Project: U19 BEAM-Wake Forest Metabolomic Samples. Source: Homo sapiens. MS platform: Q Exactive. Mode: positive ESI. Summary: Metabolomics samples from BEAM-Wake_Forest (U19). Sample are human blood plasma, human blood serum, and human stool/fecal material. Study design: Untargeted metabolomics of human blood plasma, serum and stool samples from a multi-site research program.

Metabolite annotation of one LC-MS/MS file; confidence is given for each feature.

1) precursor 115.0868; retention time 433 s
Dominant (> 70 %): 70.0655 [C4H8N+], 73.0763 [C3H9N2+] | Major (30–70 %): 72.0811 [C4H10N+] | Minor (10–30 %): 55.0548 [C4H7+], 56.0500 [C3H6N+], 59.0371, 74.0603 [C3H8NO+], 97.0762 [C5H9N2+], 98.0965, 115.0868 [C5H11N2O+ precursor] | Trace (≤ 10 %): 57.0452, 58.0656 [C3H8N+], 59.0609 [C2H7N2+], 60.0449 [C2H6NO+], 60.0561, 67.0295, 69.0703, 71.0607 [C3H7N2+], 71.0688, 72.0560, 74.0797, 74.0967, 75.0107, 75.0556, 84.0639, 87.0918, 91.8881, 97.0649, 98.0601 [C5H8NO+], 98.0714, 99.0554
What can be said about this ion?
Ion C5H11N2O+, likely [M+H]+ of C5H10N2O; structure open. Confidence 0.90.

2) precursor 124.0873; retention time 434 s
Dominant (> 70 %): 124.0872 [C6H10N3+ precursor] | Minor (10–30 %): 82.0527, 83.0605 [C4H7N2+] | Trace (≤ 10 %): 54.0344 [C3H4N+], 56.0500 [C3H6N+], 59.0609 [C2H7N2+], 68.0498 [C4H6N+], 70.0654, 80.0497, 81.0449 [C4H5N2+], 84.0445, 85.0761 [C4H9N2+], 95.0604 [C5H7N2+], 96.0682, 97.0761 [C5H9N2+], 107.0605 [C6H7N2+], 109.0763
What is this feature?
Ion formula C6H10N3+; adduct and structure open. Confidence 1.00.

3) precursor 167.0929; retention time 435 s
Dominant (> 70 %): 125.0825 [C5H9N4+] | Major (30–70 %): 124.0873 [C6H10N3+] | Minor (10–30 %): 109.0762 [C6H9N2+], 167.0930 [C7H11N4O+ precursor] | Trace (≤ 10 %): 56.0500, 59.0609 [C2H7N2+], 68.0498, 70.0655, 81.0450, 83.0605, 84.0809, 85.0761 [C4H9N2+], 97.0762, 98.0713, 107.0605, 109.0651, 111.0442, 111.0919 [C6H11N2+], 112.0871, 120.0811, 122.0716, 123.0806, 123.0919, 126.0664, 126.0858, 126.1030, 150.1028
Which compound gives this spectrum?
Ion C7H11N4O+, likely [M+H]+ of C7H10N4O; structure open. Likely class: Organonitrogen compounds. Confidence 0.93.
Possible structures for C7H10N4O [M+H]+ (probability): 0.06 CC(=O)Nc1nc(C)nc(C)n1 (in silico); 0.05 CC(=O)Nc1nnc(C)c(C)n1 (in silico); 0.04 N-[6-(methylamino)pyrimidin-4-yl]acetamide, CNc1cc(NC(C)=O)ncn1; 0.85 none of these

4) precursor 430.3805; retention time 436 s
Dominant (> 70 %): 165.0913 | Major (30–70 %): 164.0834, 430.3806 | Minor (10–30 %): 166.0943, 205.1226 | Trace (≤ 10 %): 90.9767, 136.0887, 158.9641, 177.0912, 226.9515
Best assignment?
No annotation.

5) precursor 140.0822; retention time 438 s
Dominant (> 70 %): 98.0714 [C4H8N3+] | Major (30–70 %): 122.0715 [C6H8N3+], 140.0823 [C6H10N3O+ precursor] | Minor (10–30 %): 95.0604 [C5H7N2+], 99.0554 [C4H7N2O+], 116.9721 | Trace (≤ 10 %): 56.0500 [C3H6N+], 57.0452 [C2H5N2+], 58.0292 [C2H4NO+], 58.0656, 59.0608 [C2H7N2+], 68.0498, 70.0654 [C4H8N+], 71.0607 [C3H7N2+], 72.0811, 74.0967, 81.0449 [C4H5N2+], 82.0653 [C5H8N+], 83.0605, 85.0286, 97.0761 [C5H9N2+], 98.0965, 98.9615, 99.0747, 99.0917, 100.0506 [C3H6N3O+], 100.0870, 112.0872, 118.9676, 123.0749, 123.0919
Best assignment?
Ion C6H10N3O+, likely [M+H]+ of C6H9N3O; structure open. Likely class: Organonitrogen compounds. Confidence 0.95.

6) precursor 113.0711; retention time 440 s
Dominant (> 70 %): 83.0605 [C4H7N2+] | Major (30–70 %): 70.0655 [C4H8N+] | Minor (10–30 %): 54.0344 [C3H4N+], 71.0607 [C3H7N2+], 95.0604 [C5H7N2+], 96.0808, 97.0761, 113.0711 [C5H9N2O+ precursor] | Trace (≤ 10 %): 56.0500 [C3H6N+], 58.0656 [C3H8N+], 59.0608, 68.0498 [C4H6N+], 71.0687, 72.0447, 72.0811, 84.0639, 85.0762 [C4H9N2+], 89.0021
What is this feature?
Ion formula C5H9N2O+; adduct and structure open. Confidence 1.00.

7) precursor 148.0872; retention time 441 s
Dominant (> 70 %): 67.0294 [C3H3N2+] | Major (30–70 %): 148.0872 [C8H10N3+ precursor] | Minor (10–30 %): 107.0605 [C6H7N2+], 108.0683 [C6H8N2+•] | Trace (≤ 10 %): 66.0342 [C4H4N+], 81.0448, 106.0402, 108.0557 [C5H6N3+], 109.0762 [C6H9N2+], 122.0715 [C6H8N3+], 125.0713
What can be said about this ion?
Ion formula C8H10N3+; adduct and structure open. Confidence 1.00.

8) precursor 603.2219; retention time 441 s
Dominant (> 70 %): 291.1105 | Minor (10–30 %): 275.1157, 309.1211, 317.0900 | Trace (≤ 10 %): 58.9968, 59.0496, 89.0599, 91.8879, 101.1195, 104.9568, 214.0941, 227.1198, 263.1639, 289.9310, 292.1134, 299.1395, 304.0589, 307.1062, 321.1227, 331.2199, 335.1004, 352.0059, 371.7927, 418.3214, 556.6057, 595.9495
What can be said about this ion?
No annotation.

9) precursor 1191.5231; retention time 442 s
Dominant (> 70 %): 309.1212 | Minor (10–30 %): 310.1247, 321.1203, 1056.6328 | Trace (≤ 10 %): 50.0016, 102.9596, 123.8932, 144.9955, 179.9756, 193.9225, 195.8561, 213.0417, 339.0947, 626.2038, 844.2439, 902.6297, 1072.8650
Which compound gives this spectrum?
Unknown.

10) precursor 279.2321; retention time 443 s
Dominant (> 70 %): 81.0701 [C6H9+], 95.0856 [C7H11+] | Major (30–70 %): 67.0546 [C5H7+], 279.2322 [C18H31O2+ precursor] | Minor (10–30 %): 69.0702 [C5H9+], 83.0858 [C6H11+], 107.0857 [C8H11+], 109.1014 [C8H13+], 121.1016 [C9H13+], 123.1171 [C9H15+] | Trace (≤ 10 %): 55.0547 [C4H7+], 57.0704 [C4H9+], 70.0654, 79.0543 [C6H7+], 82.0734, 91.8879, 93.0700 [C7H9+], 96.0890, 97.0649 [C6H9O+], 101.0599 [C5H9O2+], 119.0860 [C9H11+], 123.0806 [C8H11O+], 124.0874, 125.0965 [C8H13O+], 135.1172 [C10H15+], 136.9090, 137.1332 [C10H17+], 144.9988, 149.0239, 151.1489 [C11H19+], 161.1326 [C12H17+], 173.1326, 204.0440, 219.0570, 223.0937, 261.2220 [C18H29O+]
What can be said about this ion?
Ion formula C18H31O2+; adduct and structure open. Confidence 1.00.

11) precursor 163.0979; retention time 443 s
Dominant (> 70 %): 122.0715 [C6H8N3+], 163.0979 [C8H11N4+ precursor] | Major (30–70 %): 54.0344 [C3H4N+], 81.0449 [C4H5N2+], 82.0527, 123.0793 [C6H9N3+•], 136.0874 [C7H10N3+] | Minor (10–30 %): 95.0604 [C5H7N2+], 97.0761 [C5H9N2+] | Trace (≤ 10 %): 56.0500, 68.0498, 80.0371, 83.0561, 83.0605 [C4H7N2+], 107.0606, 110.0715, 120.0559, 121.0636, 121.0764 [C7H9N2+], 123.0669 [C5H7N4+], 123.0749, 124.0828, 124.0872 [C6H10N3+], 137.0907, 140.0823, 148.0871
Annotation?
Ion formula C8H11N4+; adduct and structure open. Confidence 1.00.

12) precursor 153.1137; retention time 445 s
Dominant (> 70 %): 112.0871 [C5H10N3+] | Major (30–70 %): 110.0715 [C5H8N3+], 111.0918 [C6H11N2+], 136.0874 [C7H10N3+], 153.1136 [C7H13N4+ precursor] | Minor (10–30 %): 70.0654 [C4H8N+], 71.0607 [C3H7N2+], 85.0761 [C4H9N2+], 95.0604 [C5H7N2+], 109.0762 [C6H9N2+], 111.0793 | Trace (≤ 10 %): 54.0344, 56.0500 [C3H6N+], 58.0656 [C3H8N+], 59.0608 [C2H7N2+], 68.0498 [C4H6N+], 69.0451 [C3H5N2+], 72.0811 [C4H10N+], 82.0653, 83.0605 [C4H7N2+], 84.0557, 84.0809, 94.0652, 96.0807 [C6H10N+], 97.0761 [C5H9N2+], 98.0713, 113.0904, 113.1074 [C6H13N2+], 114.1028 [C5H12N3+], 122.0715 [C6H8N3+], 124.0871, 126.1028, 135.0920, 137.1078, 138.1030
What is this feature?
Ion formula C7H13N4+; adduct and structure open. Confidence 1.00.
